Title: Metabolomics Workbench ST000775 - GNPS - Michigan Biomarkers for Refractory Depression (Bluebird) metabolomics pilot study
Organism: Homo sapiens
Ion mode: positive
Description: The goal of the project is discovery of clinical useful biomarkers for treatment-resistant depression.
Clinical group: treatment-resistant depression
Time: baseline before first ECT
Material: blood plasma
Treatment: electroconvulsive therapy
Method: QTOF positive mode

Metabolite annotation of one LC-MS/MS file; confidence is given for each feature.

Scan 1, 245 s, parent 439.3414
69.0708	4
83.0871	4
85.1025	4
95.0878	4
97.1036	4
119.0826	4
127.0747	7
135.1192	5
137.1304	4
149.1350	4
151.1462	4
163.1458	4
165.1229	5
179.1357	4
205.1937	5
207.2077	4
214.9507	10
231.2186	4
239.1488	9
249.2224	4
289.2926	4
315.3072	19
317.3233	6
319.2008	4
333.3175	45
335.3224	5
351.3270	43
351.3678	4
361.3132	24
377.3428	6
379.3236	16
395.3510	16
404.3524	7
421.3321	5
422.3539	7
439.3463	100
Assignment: Composition C26H47O5+; not identified further.
Peaks: m/z 69.0708 C5H9+; m/z 85.1025 C6H13+; m/z 127.0747 C7H11O2+; m/z 249.2224 C17H29O+ (loss of C9H18O4); m/z 315.3072 C23H39+ (loss of C3H8O5); m/z 317.3233 C23H41+ (loss of C3H6O5); m/z 333.3175 C23H41O+ (loss of C3H6O4); m/z 351.3270 C23H43O2+ (loss of C3H4O3); m/z 361.3132 C24H41O2+ (loss of C2H6O3); m/z 377.3428 C25H45O2+ (loss of CH2O3); m/z 379.3236 C24H43O3+ (loss of C2H4O2); m/z 395.3510 C25H47O3+ (loss of CO2); m/z 421.3321 C26H45O4+ (loss of H2O); m/z 439.3463 precursor

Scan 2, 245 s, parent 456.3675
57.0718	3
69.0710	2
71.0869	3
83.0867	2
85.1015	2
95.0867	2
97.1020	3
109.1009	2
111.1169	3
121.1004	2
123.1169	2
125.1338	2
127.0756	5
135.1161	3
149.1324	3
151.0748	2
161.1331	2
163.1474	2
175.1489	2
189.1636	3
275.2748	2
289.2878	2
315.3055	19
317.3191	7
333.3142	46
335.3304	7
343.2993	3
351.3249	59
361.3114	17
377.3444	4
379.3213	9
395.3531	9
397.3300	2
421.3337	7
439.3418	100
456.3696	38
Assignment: Ion C26H50NO5+, likely [M+NH4]+ of C26H46O5; structure open.
Peaks: m/z 127.0756 C7H11O2+; m/z 315.3055 C23H39+ (loss of C3H11NO5); m/z 317.3191 C23H41+ (loss of C3H9NO5); m/z 333.3142 C23H41O+ (loss of C3H9NO4); m/z 335.3304 C23H43O+ (loss of C3H7NO4); m/z 351.3249 C23H43O2+ (loss of C3H7NO3); m/z 361.3114 C24H41O2+ (loss of C2H9NO3); m/z 377.3444 C25H45O2+ (loss of CH5NO3); m/z 379.3213 C24H43O3+ (loss of C2H7NO2); m/z 395.3531 C25H47O3+ (loss of CH3NO2); m/z 421.3337 C26H45O4+ (loss of H2O + NH3); m/z 439.3418 C26H47O5+ (loss of NH3); m/z 456.3696 precursor
Candidates for C26H46O5 [M+NH4]+, with the chance of each: CCCCCCCCCCCCCCCCCC=C1CC(CO)(COC(C)=O)OC1=O, p=46%; other, p=54%

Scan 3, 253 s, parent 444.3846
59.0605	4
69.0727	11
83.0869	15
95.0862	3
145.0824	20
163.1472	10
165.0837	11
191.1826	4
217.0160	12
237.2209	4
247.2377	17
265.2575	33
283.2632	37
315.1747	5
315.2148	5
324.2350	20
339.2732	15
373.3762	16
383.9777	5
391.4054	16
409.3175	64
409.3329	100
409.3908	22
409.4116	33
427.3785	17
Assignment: Unassigned.

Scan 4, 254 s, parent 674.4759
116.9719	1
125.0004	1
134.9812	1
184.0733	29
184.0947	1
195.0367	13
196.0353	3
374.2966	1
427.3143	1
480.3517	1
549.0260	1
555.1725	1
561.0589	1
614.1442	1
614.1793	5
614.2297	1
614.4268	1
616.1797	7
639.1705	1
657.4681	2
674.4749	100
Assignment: Level 3: PC 28:2 | C36H68NO8P | [M+H]+. Sum composition; the individual chains are not resolved.
Peaks: m/z 184.0733 C5H15NO4P+; m/z 674.4749 precursor

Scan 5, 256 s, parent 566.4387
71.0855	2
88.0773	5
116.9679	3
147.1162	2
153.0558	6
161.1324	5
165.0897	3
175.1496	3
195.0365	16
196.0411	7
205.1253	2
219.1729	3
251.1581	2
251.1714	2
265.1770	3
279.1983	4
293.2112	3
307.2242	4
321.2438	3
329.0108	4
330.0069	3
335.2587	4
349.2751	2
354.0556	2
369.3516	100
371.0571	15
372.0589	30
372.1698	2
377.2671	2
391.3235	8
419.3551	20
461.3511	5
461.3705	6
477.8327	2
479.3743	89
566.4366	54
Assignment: Unassigned.
